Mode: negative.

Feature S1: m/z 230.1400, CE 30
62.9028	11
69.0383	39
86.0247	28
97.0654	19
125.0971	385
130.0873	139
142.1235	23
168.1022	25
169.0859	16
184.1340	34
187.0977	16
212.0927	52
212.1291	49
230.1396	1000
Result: Peaks explained: 212.1291 C11H18NO3-, 130.0873 C6H12NO2-, 125.0971 C8H13O-. The ion is C11H20NO4-. (p = 1.00). RT = 6.4 min

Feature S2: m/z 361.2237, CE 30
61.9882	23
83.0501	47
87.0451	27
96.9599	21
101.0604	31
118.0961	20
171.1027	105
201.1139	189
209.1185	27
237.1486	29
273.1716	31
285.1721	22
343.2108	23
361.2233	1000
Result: The ion is C18H33O7-. (p = 0.99). RT = 7.3 min

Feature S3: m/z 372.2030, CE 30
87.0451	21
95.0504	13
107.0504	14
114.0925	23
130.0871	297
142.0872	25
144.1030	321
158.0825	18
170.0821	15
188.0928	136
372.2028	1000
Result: Tentative composition C18H30NO7-. Likely class: Carboxylic acids and derivatives. (p = 0.83). RT = 6.9 min

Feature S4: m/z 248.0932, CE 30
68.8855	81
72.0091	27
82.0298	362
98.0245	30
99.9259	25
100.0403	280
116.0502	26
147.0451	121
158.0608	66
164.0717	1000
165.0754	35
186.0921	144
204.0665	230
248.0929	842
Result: Peaks explained: 164.0717 C9H10NO2-, 100.0403 C4H6NO2-, 82.0298 C4H4NO-. Ion C13H14NO4-, likely [M-H]- of C13H15NO4; structure open. Likely class: Carboxylic acids and derivatives. (p = 0.97). RT = 7.4 min.
Ranked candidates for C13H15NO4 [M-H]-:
  0.11 O=C(C=CCO)NC(Cc1ccccc1)C(=O)O (in silico)
  0.89 something else

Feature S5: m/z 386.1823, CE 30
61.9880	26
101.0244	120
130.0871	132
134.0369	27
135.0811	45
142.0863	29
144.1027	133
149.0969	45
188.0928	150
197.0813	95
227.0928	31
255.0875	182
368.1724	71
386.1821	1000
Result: Tentative composition C18H28NO8-. (p = 0.61). RT = 7.0 min

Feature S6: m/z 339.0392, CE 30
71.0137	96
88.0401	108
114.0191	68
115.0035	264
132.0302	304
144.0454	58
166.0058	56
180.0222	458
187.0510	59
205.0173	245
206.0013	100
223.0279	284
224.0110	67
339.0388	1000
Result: Ion C14H12ClN2O6-, likely [M-H]- of C14H13ClN2O6; structure open. Likely class: Carboxylic acids and derivatives. (p = 0.99). RT = 6.5 min.
Ranked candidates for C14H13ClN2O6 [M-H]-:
  0.12 O=C(O)CC(NC(=O)Cc1cc2c(cc1Cl)NC(=O)C2)C(=O)O (in silico)
  0.09 O=C(O)CC(NC(=O)CC1C(=O)Nc2cccc(Cl)c21)C(=O)O (in silico)
  0.03 O=C(O)CC(NC(=O)CC1C(=O)Nc2c(Cl)cccc21)C(=O)O (in silico)
  0.76 something else

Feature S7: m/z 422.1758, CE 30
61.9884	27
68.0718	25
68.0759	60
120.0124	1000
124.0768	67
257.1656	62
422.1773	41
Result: Ion C20H28N3O5S-, likely [M-H]- of C20H29N3O5S; structure open. (p = 0.85). RT = 7.8 min

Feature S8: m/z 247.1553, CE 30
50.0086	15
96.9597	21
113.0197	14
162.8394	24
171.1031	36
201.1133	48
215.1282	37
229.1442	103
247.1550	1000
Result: Main product ions: 229.1442 C12H21O4-, 215.1282 C11H19O4-, 201.1133 C10H17O4-, 171.1031 C9H15O3-. Ion C12H23O5-, likely [M-H]- of C12H24O5; structure open. (p = 0.95). RT = 6.7 min.
Ranked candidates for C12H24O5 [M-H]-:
  0.12 O=C(O)CCCCCCCC(O)C(O)CCO (in silico)
  0.06 CC(O)C(O)C(O)CCCCCCCC(=O)O (in silico)
  0.82 something else

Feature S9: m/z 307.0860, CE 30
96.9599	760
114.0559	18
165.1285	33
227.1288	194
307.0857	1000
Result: Ion C12H19O7S-, likely [M-H]- of C12H20O7S; structure open. (p = 0.96). RT = 5.9 min.
Ranked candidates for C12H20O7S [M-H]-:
  0.12 11-sulfooxy-9,10-dihydrojasmonic acid, CC(CCCC1C(=O)CCC1CC(=O)O)OS(=O)(=O)O
  0.06 12-sulfooxy-9,10-dihydrojasmonic acid, O=C(O)CC1CCC(=O)C1CCCCCOS(=O)(=O)O
  0.82 something else

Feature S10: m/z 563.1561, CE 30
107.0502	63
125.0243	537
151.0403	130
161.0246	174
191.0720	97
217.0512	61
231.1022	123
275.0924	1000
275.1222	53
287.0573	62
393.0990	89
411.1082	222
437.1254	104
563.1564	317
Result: Fragments: 411.1082 C22H19O8-, 275.0924 C15H15O5-, 125.0243 C6H5O3-. Ion C30H27O11-, likely [M-H]- of C30H28O11; structure open. (p = 0.99). RT = 8.1 min

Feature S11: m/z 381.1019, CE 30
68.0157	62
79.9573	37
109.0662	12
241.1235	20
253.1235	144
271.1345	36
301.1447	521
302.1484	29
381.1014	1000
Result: Fragment formulas: 301.1447 C18H21O4-, 271.1345 C17H19O3-, 253.1235 C17H17O2-. Ion C18H21O7S-, likely [M-H]- of C18H22O7S; structure open. (p = 0.99). RT = 7.9 min

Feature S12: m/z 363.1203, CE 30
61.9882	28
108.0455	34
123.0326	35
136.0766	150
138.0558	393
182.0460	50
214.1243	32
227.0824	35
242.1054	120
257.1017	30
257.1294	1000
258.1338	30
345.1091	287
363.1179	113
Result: Tentative composition C17H19N2O7-. (p = 0.57). RT = 5.8 min

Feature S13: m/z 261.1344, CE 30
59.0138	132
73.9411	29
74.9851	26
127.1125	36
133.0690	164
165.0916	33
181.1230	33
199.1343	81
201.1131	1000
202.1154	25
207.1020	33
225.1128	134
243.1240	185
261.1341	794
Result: Peaks explained: 243.1240 C12H19O5-, 225.1128 C12H17O4-, 201.1131 C10H17O4-. The ion is C12H21O6-. (p = 1.00). RT = 7.1 min

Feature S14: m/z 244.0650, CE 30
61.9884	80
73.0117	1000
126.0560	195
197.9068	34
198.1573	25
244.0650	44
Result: Ion C10H14NO4S-, likely [M-H]- of C10H15NO4S; structure open. Likely class: Carboxylic acids and derivatives. (p = 0.96). RT = 7.2 min

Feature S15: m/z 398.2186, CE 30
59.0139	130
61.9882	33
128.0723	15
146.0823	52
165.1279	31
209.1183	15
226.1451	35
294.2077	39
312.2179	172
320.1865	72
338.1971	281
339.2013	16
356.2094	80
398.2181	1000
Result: Assigned ions: 338.1971 C18H28NO5-, 320.1865 C18H26NO4-, 312.2179 C17H30NO4-, 294.2077 C17H28NO3-, 146.0823 C6H12NO3-, 59.0139 C2H3O2-. The ion is C20H32NO7-. Likely class: Carboxylic acids and derivatives. (p = 0.95). RT = 7.2 min

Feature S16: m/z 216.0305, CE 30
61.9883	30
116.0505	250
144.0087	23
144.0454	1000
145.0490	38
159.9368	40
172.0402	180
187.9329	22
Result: Ion C11H6NO4-, likely [M-H]- of C11H7NO4; structure open. (p = 0.99). RT = 5.9 min.
Ranked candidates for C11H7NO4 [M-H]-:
  0.21 O=C(O)C(=O)C=C1C(=O)Nc2ccccc21 (in silico)
  0.79 something else

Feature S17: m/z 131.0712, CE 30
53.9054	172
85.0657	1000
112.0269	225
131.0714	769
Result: The ion is C6H11O3-. (p = 0.99). RT = 6.1 min

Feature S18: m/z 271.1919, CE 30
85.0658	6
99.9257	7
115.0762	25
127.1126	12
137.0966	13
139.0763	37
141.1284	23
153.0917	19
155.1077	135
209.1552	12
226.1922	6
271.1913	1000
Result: Fragment formulas: 155.1077 C9H15O2-, 141.1284 C9H17O-, 139.0763 C8H11O2-, 115.0762 C6H11O2-. Ion C15H27O4-, likely [M-H]- of C15H28O4; structure open. (p = 0.85). RT = 7.9 min

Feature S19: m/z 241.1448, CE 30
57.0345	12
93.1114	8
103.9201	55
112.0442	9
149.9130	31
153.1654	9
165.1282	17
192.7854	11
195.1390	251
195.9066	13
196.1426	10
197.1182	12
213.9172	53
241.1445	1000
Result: Fragment formulas: 195.1390 C12H19O2-, 165.1282 C11H17O-. The ion is C13H21O4-. (p = 0.97). RT = 8.0 min

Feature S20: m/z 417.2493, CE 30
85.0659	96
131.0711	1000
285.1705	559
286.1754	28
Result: Peaks explained: 285.1705 C15H25O5-, 131.0711 C6H11O3-, 85.0659 C5H9O-. Tentative composition C21H37O8-. (p = 0.53). RT = 6.0 min

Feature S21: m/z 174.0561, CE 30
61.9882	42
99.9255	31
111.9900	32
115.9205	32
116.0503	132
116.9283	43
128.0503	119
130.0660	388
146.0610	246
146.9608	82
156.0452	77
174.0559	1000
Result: Fragments: 156.0452 C10H6NO-, 146.0610 C9H8NO-, 130.0660 C9H8N-, 128.0503 C9H6N-, 116.0503 C8H6N-. The ion is C10H8NO2-. (p = 1.00). RT = 7.1 min

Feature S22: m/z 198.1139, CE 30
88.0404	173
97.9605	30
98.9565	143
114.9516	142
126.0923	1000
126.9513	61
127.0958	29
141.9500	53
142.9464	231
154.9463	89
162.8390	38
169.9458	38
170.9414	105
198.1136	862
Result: Ion C10H16NO3-, likely [M-H]- of C10H17NO3; structure open. (p = 0.91). RT = 7.3 min.
Ranked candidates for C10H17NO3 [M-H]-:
  0.13 3-(cyclohexanecarbonylamino)propanoic acid, O=C(O)CCNC(=O)C1CCCCC1
  0.87 something else

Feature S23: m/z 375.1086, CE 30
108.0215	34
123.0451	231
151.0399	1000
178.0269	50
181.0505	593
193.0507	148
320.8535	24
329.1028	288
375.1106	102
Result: The ion is C19H19O8-. (p = 0.96). RT = 6.6 min

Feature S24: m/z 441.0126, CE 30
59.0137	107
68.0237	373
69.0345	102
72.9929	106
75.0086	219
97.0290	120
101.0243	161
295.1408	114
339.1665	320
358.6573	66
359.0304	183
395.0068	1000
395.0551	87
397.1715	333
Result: The ion is C13H20Cl3O10-. Likely class: Organooxygen compounds. (p = 0.98). RT = 6.3 min

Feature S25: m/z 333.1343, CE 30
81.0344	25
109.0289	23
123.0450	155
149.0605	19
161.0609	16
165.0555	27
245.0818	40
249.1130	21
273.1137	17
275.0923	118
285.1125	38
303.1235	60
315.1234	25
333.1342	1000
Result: The ion is C18H21O6-. (p = 1.00). RT = 6.0 min

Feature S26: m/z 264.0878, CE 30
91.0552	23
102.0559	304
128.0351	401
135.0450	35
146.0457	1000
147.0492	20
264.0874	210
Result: Assigned ions: 146.0457 C5H8NO4-, 128.0351 C5H6NO3-, 102.0559 C4H8NO2-. [M-H]- of C13H15NO5: N-Phenylacetylglutamic acid, O=C(O)CCC(NC(=O)Cc1ccccc1)C(=O)O. (p = 0.93). RT = 6.6 min.
Ranked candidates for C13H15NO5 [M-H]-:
  0.93 N-Phenylacetylglutamic acid, O=C(O)CCC(NC(=O)Cc1ccccc1)C(=O)O
  0.07 something else

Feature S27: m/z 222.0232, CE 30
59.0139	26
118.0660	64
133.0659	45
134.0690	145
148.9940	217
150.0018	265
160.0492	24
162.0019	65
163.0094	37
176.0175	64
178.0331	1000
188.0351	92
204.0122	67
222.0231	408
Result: Fragments: 204.0122 C10H6NO2S-, 188.0351 C10H6NO3-, 178.0331 C9H8NOS-, 176.0175 C9H6NOS-, 150.0018 C7H4NOS-, 118.0660 C8H8N-. The ion is C10H8NO3S-. (p = 1.00). RT = 6.2 min

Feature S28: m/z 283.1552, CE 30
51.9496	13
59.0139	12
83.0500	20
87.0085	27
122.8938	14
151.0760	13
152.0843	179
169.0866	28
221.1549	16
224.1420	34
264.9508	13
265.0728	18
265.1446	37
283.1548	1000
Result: The ion is C15H23O5-. (p = 0.98). RT = 6.2 min

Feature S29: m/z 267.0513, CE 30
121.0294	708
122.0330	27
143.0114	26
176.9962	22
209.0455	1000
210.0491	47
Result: Ion C12H11O7-, likely [M-H]- of C12H12O7; structure open. Likely class: Benzene and substituted derivatives. (p = 0.99). RT = 7.6 min.
Ranked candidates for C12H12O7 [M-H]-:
  0.14 O=C(O)COC(=O)c1ccc(C(=O)OCCO)cc1 (in silico)
  0.86 something else

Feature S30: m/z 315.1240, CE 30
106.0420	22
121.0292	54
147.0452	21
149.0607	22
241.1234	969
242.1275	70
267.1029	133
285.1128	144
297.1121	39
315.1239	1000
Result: Ion C18H19O5-, likely [M-H]- of C18H20O5; structure open. (p = 0.99). RT = 8.0 min

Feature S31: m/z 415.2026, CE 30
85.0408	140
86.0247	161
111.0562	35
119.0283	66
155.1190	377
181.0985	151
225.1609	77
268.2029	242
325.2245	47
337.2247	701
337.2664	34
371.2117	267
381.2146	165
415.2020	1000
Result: Ion C18H31N4O5S-, likely [M-H]- of C18H32N4O5S; structure open. (p = 0.94). RT = 7.6 min

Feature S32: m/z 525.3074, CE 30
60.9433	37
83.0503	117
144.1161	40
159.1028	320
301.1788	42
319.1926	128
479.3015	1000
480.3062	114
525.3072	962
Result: Fragment formulas: 479.3015 C27H43O7-, 159.1028 C8H15O3-, 83.0503 C5H7O-. Level 3: C27H44O7 | [M+HCOO]- | Ecdysterone or isomer | C1CC(C(C)(O)C(O)CCC(C)(C)O)C2(C)CCC3C(=CC(=O)C4CC(O)C(O)CC43C)C12O Ambiguous: CC(C)(O)CCC(O)C(C)(O)C1CCC2(O)C3=C(CCC12C)C1(C)CC(O)C(O)CC1C(=O)C3 fits too. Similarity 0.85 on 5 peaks. RT = 7.2 min

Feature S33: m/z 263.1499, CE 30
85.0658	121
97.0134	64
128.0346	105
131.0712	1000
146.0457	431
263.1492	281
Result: The ion is C12H23O6-. (p = 0.91). RT = 6.1 min

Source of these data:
Instrument: Thermo Scientific Q Exactive Plus
